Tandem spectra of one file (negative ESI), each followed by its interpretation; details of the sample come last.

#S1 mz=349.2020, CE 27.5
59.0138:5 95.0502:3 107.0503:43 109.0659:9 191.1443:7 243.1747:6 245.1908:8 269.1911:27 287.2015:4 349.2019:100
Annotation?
Fragments: 269.1911 C19H25O-, 107.0503 C7H7O-. C20H29O5-; most likely C20H30O5 as [M-H]-. No structure assigned.

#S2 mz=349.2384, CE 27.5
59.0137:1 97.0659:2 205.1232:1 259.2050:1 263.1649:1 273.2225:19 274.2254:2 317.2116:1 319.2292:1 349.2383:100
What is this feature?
C21H33O4-; most likely C21H34O4 as [M-H]-. No structure assigned. Likely class: Prenol lipids.

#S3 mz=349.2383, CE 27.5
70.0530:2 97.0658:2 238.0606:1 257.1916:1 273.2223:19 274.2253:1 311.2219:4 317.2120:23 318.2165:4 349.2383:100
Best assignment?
Fragments: 317.2120 C20H29O3-, 273.2223 C19H29O-. C21H33O4-; most likely C21H34O4 as [M-H]-. No structure assigned. Likely class: Prenol lipids.

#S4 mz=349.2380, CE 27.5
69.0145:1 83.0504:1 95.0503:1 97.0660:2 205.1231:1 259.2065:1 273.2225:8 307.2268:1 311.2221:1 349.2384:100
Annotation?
Peaks explained: 273.2225 C19H29O-, 259.2065 C18H27O-, 205.1231 C13H17O2-, 97.0660 C6H9O-. The ion is C21H33O4-.

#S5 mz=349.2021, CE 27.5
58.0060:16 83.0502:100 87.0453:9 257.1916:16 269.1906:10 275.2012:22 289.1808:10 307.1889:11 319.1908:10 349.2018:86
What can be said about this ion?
Main product ions: 275.2012 C18H27O2-, 83.0502 C5H7O-. C20H29O5-; most likely C20H30O5 as [M-H]-. No structure assigned.
Candidates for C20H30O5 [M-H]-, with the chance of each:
CC1CC(O)C2(C)C(CO)=CCCC2C1(C)CCC1=CC(=O)OC1O, p=0.44
something else, p=0.56

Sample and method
Organism listed for the study: Sagittaria trifolia
Acquired on: Q Exactive
Title: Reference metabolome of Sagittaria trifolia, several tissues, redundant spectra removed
